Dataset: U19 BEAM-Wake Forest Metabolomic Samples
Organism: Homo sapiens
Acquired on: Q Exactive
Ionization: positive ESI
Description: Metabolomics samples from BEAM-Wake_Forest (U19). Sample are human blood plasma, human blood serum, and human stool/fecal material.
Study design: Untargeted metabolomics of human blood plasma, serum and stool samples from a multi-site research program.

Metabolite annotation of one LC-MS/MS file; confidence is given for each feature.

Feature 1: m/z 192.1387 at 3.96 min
72.045 32
100.076 71 C5H10NO+
109.065 31
110.009 60
119.049 999 C8H7O+
120.053 89
128.020 191
135.044 39
192.139 880 precursor
The ion is C12H18NO+. Class: Benzene and substituted derivatives. (p = 1.00)

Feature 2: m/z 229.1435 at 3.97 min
55.055 263 C4H7+
67.055 250 C5H7+
69.070 188 C5H9+
81.070 276 C6H9+
83.086 441 C6H11+
95.086 613 C7H11+
97.101 999 C7H13+
107.086 277 C8H11+
109.101 364 C8H13+
125.096 685 C8H13O+
171.102 168 C9H15O3+
175.148 289
189.113 304 C9H17O4+
229.144 748 precursor
The ion is C12H21O4+. (p = 0.98).
Candidates for C12H20O4 [M+H]+, with the chance of each: 11% 2-methyl-1,4-dioxacyclotridecane-5,13-dione, CC1COC(=O)CCCCCCCC(=O)O1; 11% 1,5-dioxacyclotetradecane-6,14-dione, O=C1CCCCCCCC(=O)OCCCO1; 78% other

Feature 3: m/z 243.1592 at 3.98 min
55.055 175 C4H7+
67.055 115 C5H7+
79.054 110 C6H7+
81.070 90 C6H9+
83.086 195 C6H11+
93.070 80 C7H9+
97.101 697 C7H13+
107.086 288 C8H11+
125.096 999 C8H13O+
126.100 90
135.081 195
153.091 173 C9H13O2+
203.128 331 C10H19O4+
243.159 734 precursor
The ion is C13H23O4+. (p = 1.00)

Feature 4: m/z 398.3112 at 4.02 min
55.055 226 C4H7+
57.070 337 C4H9+
59.050 999 C3H7O+
83.086 136 C6H11+
87.080 154 C5H11O+
89.060 871 C4H9O2+
101.096 393 C6H13O+
103.075 372 C5H11O2+
131.107 98 C7H15O2+
145.123 331 C8H17O2+
147.102 102 C7H15O3+
159.138 459 C9H19O2+
203.165 124 C11H23O3+
381.285 115 C19H41O7+
Likely formula C19H40O7 ([M+NH4]+, ion C19H44NO7+). Class: Organooxygen compounds. (p = 0.98).
Candidates for C19H40O7 [M+NH4]+, with the chance of each: 11% CCCCOCCOCCOCCOCCOCCOCCOCCC; 89% other

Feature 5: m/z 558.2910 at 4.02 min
149.096 79 C10H13O+
165.091 850 C10H13O2+
166.095 88
177.091 93 C11H13O2+
177.128 106 C12H17O+
199.112 64 C14H15O+
203.107 413 C13H15O2+
205.123 140 C13H17O2+
217.122 108 C14H17O2+
311.201 188
329.211 402 C21H29O3+
330.214 104
347.222 999 C21H31O4+
348.225 229
Likely formula C27H40O11 ([M+NH4]+, ion C27H44NO11+). (p = 0.98)

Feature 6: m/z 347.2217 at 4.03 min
80.948 168
81.070 186 C6H9+
95.085 168 C7H11+
119.086 131 C9H11+
161.132 194 C12H17+
165.091 999 C10H13O2+
177.091 151 C11H13O2+
203.107 520 C13H15O2+
205.123 147 C13H17O2+
243.159 527 C13H23O4+
311.201 177 C21H27O2+
311.222 189
329.212 401 C21H29O3+
347.222 181 precursor
The ion is C21H31O4+. (p = 1.00)

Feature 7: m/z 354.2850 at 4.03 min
55.055 105 C4H7+
57.070 175 C4H9+
59.050 999 C3H7O+
82.945 101
87.081 97 C5H11O+
89.060 411 C4H9O2+
90.977 84
101.096 171 C6H13O+
103.076 224 C5H11O2+
115.112 117 C7H15O+
145.122 115 C8H17O2+
147.102 66 C7H15O3+
159.138 371 C9H19O2+
337.259 119 C17H37O6+
Likely formula C17H36O6 ([M+NH4]+, ion C17H40NO6+). Class: Organooxygen compounds. (p = 0.98)

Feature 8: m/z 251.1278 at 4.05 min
69.034 39
121.029 87 C7H5O2+
149.060 999 C9H9O2+
150.063 106
191.107 20
205.123 887 C13H17O2+
206.126 138
233.117 810 C14H17O3+
234.121 138
251.127 22 precursor
Likely formula C14H18O4 ([M+H]+, ion C14H19O4+). Class: Organooxygen compounds. (p = 0.99).
Candidates for C14H18O4 [M+H]+, with the chance of each: 22% 5-(4-ethoxyphenyl)-3-methyl-5-oxopentanoic acid, CCOc1ccc(C(=O)CC(C)CC(=O)O)cc1; 17% 6-(4-ethoxyphenyl)-6-oxohexanoic acid, CCOc1ccc(C(=O)CCCCC(=O)O)cc1; 61% other

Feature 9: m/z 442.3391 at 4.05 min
55.055 160 C4H7+
57.070 231 C4H9+
59.050 999 C3H7O+
83.086 97 C6H11+
87.081 164 C5H11O+
89.060 829 C4H9O2+
101.060 98 C5H9O2+
101.096 289 C6H13O+
103.075 432 C5H11O2+
133.086 256 C6H13O3+
145.123 249 C8H17O2+
147.102 143 C7H15O3+
159.138 425 C9H19O2+
203.165 187 C11H23O3+
Likely formula C21H44O8 ([M+NH4]+, ion C21H48NO8+). Class: Organooxygen compounds. (p = 0.96).
Candidates for C21H44O8 [M+NH4]+, with the chance of each: 7% CCCCOCCOCCOCCOCCOCCOCCOCCOCCC (in silico); 5% CCCCOCCOCCOCCOCCOCCOCCOCCOC(C)C; 88% other

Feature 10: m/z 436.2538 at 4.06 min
59.050 74 C3H7O+
87.044 182 C4H7O2+
97.101 72 C7H13+
115.039 328 C5H7O3+
125.096 173 C8H13O+
127.076 71 C7H11O2+
173.081 336 C8H13O4+
189.112 73 C9H17O4+
201.113 256 C10H17O4+
229.143 999 C12H21O4+
230.148 105
233.113 277
287.185 275 C15H27O5+
401.217 287 C20H33O8+
Likely formula C20H34O9 ([M+NH4]+, ion C20H38NO9+). (p = 0.96).
Candidates for C20H34O9 [M+NH4]+, with the chance of each: 9% O=C(O)CCCCCCCC(=O)OCCCOCCCOC(=O)CCCC(=O)O (in silico); 3% CC(COCC(C)OC(=O)CCCC(=O)O)OC(=O)CCCCCCCC(=O)O (in silico); 88% other

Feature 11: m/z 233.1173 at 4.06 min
62.982 294
69.034 21
97.065 33
104.992 32
121.029 181 C7H5O2+
139.112 21
149.060 999 C9H9O2+
150.063 113
151.148 20
164.921 47
173.097 25
205.123 577 C13H17O2+
206.126 90
The ion is C14H17O3+. Class: Organooxygen compounds. (p = 1.00)

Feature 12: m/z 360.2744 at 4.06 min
60.081 117 C3H10N+
83.086 25
85.029 999 C4H5O2+
86.032 40
89.060 49
93.070 26
95.085 29
103.039 43 C4H7O3+
144.102 34
145.050 105 C6H9O4+
181.159 24
233.113 42
283.191 28
360.275 596 precursor
[M+H]+ of CAR 12:0;O, C19H37NO5 (rule-based lipid annotation).

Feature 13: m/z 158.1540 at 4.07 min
57.070 85 C4H9+
72.081 12
78.997 10
90.977 39
97.008 18
102.091 363 C5H12NO+
103.095 20
106.992 50
113.964 8
116.107 13
125.003 46
128.951 8
158.154 999 precursor
The ion is C9H20NO+. (p = 1.00)

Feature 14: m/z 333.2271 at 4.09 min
69.070 278 C5H9+
83.086 102 C6H11+
97.101 379 C7H13+
107.086 140 C8H11+
125.096 573 C8H13O+
128.954 87
171.102 287 C9H15O3+
189.113 515 C9H17O4+
211.133 107
229.144 700 C12H21O4+
257.175 318 C14H25O4+
296.230 111
315.217 999 C17H31O5+
316.220 202
Likely formula C17H32O6 ([M+H]+, ion C17H33O6+). Class: Fatty Acyls. (p = 0.98)

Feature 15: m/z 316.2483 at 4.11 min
60.081 127 C3H10N+
69.070 35
81.070 25 C6H9+
85.029 999 C4H5O2+
86.032 44
97.101 43
125.096 53
144.102 27 C7H14NO2+
155.143 39 C10H19O+
189.113 35
229.143 31
257.175 102 C14H25O4+
316.248 396 precursor
C17H33NO4, seen as [M+H]+: CAR 10:0. The spectrum gives chain length, not branching or attachment site. Compound class: acylcarnitine.

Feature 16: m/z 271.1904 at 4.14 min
69.070 885 C5H9+
81.070 192 C6H9+
93.070 127 C7H9+
95.086 109 C7H11+
97.065 77 C6H9O+
97.101 97 C7H13+
121.101 419 C9H13+
139.112 509 C9H15O+
149.096 66 C10H13O+
185.118 150 C10H17O3+
203.128 418 C10H19O4+
228.196 101
253.180 86
271.190 999 precursor
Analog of 10-Methoxy-10-oxodecanoic acid (COC(=O)CCCCCCCCC(=O)O); mass difference +54.0470, +C4H6. Formula C15H26O4, [M+H]+. The scaffold is a hypothesis.

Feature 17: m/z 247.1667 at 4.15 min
59.050 30
64.978 34
99.044 40
121.029 29
124.087 999 C6H10N3+
125.091 78
147.081 34
148.087 26
149.060 122
175.076 124
175.112 66
203.107 72
221.117 49
The ion is C12H19N6+. (p = 0.96)

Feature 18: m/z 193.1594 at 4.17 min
67.055 258 C5H7+
81.070 330 C6H9+
93.070 446 C7H9+
95.086 538 C7H11+
107.086 375 C8H11+
109.101 440 C8H13+
119.086 481 C9H11+
130.017 283
133.102 629 C10H13+
135.044 934
135.117 232 C10H15+
149.060 272
175.148 999 C13H19+
193.159 910 precursor
The ion is C13H21O+. May be an in-source fragment. (p = 1.00)

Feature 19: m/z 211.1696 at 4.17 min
55.055 391 C4H7+
67.055 349 C5H7+
69.070 257 C5H9+
81.070 477 C6H9+
83.086 435 C6H11+
93.070 298 C7H9+
95.086 999 C7H11+
97.101 371 C7H13+
107.086 303 C8H11+
109.101 710 C8H13+
119.086 230
133.101 452 C10H13+
175.148 435 C13H19+
193.159 267 C13H21O+
The ion is C13H23O2+. (p = 1.00)

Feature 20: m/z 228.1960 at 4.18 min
55.055 172 C4H7+
67.055 275 C5H7+
69.070 225 C5H9+
81.070 417 C6H9+
83.086 413 C6H11+
93.070 128 C7H9+
95.086 999 C7H11+
97.101 310 C7H13+
109.101 635 C8H13+
119.086 174 C9H11+
133.102 216 C10H13+
151.148 110 C11H19+
175.148 649 C13H19+
193.159 267 C13H21O+
The ion is C13H26NO2+. Class: Fatty Acyls. (p = 1.00)

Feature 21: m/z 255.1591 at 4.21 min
57.070 86 C4H9+
95.086 45 C7H11+
109.101 174 C8H13+
125.096 43 C8H13O+
137.097 67 C9H13O+
139.076 128 C8H11O2+
149.133 109 C11H17+
151.148 118 C11H19+
167.086 435 C13H11+
167.143 84 C11H19O+
191.143 41 C13H19O+
195.139 999 C12H19O2+
196.142 139
255.159 131 precursor
The ion is C14H23O4+. (p = 0.97)

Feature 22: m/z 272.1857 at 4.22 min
57.070 32
109.101 102 C8H13+
137.097 42 C9H13O+
139.076 62 C8H11O2+
149.133 62 C11H17+
151.148 56 C11H19+
167.143 49 C11H19O+
175.148 32
193.159 51 C13H21O+
195.139 999 C12H19O2+
196.142 122
228.196 25
255.159 661 C14H23O4+
256.163 126
The ion is C14H26NO4+. (p = 1.00)

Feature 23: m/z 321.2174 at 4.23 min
83.086 30
122.097 402 C8H12N+
123.100 41
126.092 56 C7H12NO+
136.112 21
164.107 52 C10H14NO+
196.134 999 C11H18NO2+
197.137 110
247.181 67 C15H23N2O+
321.218 132 precursor
Likely formula C18H28N2O3 ([M+H]+, ion C18H29N2O3+). (p = 0.86)

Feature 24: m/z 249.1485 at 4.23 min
107.049 30
124.087 20
133.065 268 C9H9O+
134.068 27
135.081 69 C9H11O+
149.060 54 C9H9O2+
161.096 999 C11H13O+
162.100 139
175.076 38
175.112 27
189.128 33
The ion is C15H21O3+. (p = 1.00)

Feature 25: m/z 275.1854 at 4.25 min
55.055 126 C4H7+
69.070 185 C5H9+
83.086 512 C6H11+
111.081 455 C7H11O+
125.096 109 C8H13O+
139.076 314 C8H11O2+
143.107 122 C8H15O2+
157.086 270 C8H13O3+
171.102 196 C9H15O3+
171.138 76 C10H19O2+
175.097 154 C8H15O4+
189.113 999 C9H17O4+
243.160 132 C13H23O4+
257.175 365 C14H25O4+
Likely formula C14H26O5 ([M+H]+, ion C14H27O5+). (p = 1.00).
Candidates for C14H26O5 [M+H]+, with the chance of each: 8% neopentyl glycol azelate, CC(C)(CO)COC(=O)CCCCCCCC(=O)O; 5% COC(=O)CCCCCCC(=O)OCC(C)(C)CO (in silico); 87% other

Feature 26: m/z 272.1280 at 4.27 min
90.977 40
98.060 75 C5H8NO+
115.054 41 C9H7+
123.044 52
135.044 238 C8H7O2+
143.050 64 C10H7O+
171.044 62 C11H7O2+
173.060 56 C11H9O2+
195.138 45
201.055 999 C12H9O3+
202.059 159
240.232 44
257.175 41
272.128 729 precursor
Formula C16H17NO3, ion [M+H]+. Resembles Piperyline (O=C(C=CC=Cc1ccc2c(c1)OCO2)N1CCCC1) but not peak for peak; possibly an isomer. Belongs to Organoheterocyclic compounds / Benzodioxoles.

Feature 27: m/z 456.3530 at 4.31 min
55.055 109 C4H7+
57.070 236 C4H9+
59.050 999 C3H7O+
83.086 70 C6H11+
87.081 133 C5H11O+
89.060 541 C4H9O2+
101.096 262 C6H13O+
103.075 381 C5H11O2+
115.112 85 C7H15O+
131.107 67 C7H15O2+
145.123 98 C8H17O2+
147.102 120 C7H15O3+
159.138 434 C9H19O2+
203.164 121 C11H23O3+
Likely formula C22H46O8 ([M+NH4]+, ion C22H50NO8+). Class: Organooxygen compounds. (p = 0.97)

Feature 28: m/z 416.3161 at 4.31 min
76.040 999 C2H6NO2+
81.070 123 C6H9+
85.065 175 C5H9O+
95.086 78 C7H11+
107.086 91 C8H11+
109.101 75 C8H13+
133.101 70 C10H13+
135.117 105 C10H15+
161.133 73 C12H17+
213.164 102 C16H21+
323.273 275 C24H35+
324.276 81
341.284 166 C24H37O+
416.316 160 precursor
The ion is C26H42NO3+. Class: Steroids and steroid derivatives. (p = 1.00)

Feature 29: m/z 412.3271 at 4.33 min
55.055 82 C4H7+
57.070 183 C4H9+
59.050 999 C3H7O+
83.086 58 C6H11+
87.081 115 C5H11O+
89.060 238 C4H9O2+
101.096 157 C6H13O+
103.075 291 C5H11O2+
115.112 83 C7H15O+
131.107 70 C7H15O2+
145.123 116 C8H17O2+
159.138 360 C9H19O2+
203.165 83 C11H23O3+
395.301 65 C20H43O7+
Likely formula C20H42O7 ([M+NH4]+, ion C20H46NO7+). Class: Organooxygen compounds. (p = 0.97)

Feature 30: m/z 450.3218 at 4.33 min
59.050 147 C3H7O+
76.040 319 C2H6NO2+
85.029 183 C4H5O2+
89.060 257
133.086 114
158.081 227 C7H12NO3+
161.132 106 C12H17+
201.164 156 C15H21+
215.180 111 C16H23+
321.258 186 C24H33+
339.269 192 C24H35O+
340.272 107
414.301 999 C26H40NO3+
415.304 154
Glycoursodeoxycholic acid, CC(CCC(=O)NCC(=O)O)C1CCC2C3C(O)CC4CC(O)CCC4(C)C3CCC12C or a close isomer (C26H43NO5, [M+H]+). Class: Steroids and steroid derivatives. (p = 0.91).
Candidates for C26H43NO5 [M+H]+, with the chance of each: 36% Glycoursodeoxycholic acid, CC(CCC(=O)NCC(=O)O)C1CCC2C3C(O)CC4CC(O)CCC4(C)C3CCC12C; 6% glycodeoxycholic acid, CC(CCC(=O)NCC(=O)O)C1CCC2C3CCC4CC(O)CCC4(C)C3CC(O)C12C; 5% Glycohyodeoxycholic acid, CC(CCC(=O)NCC(=O)O)C1CCC2C3CC(O)C4CC(O)CCC4(C)C3CCC12C; 53% other
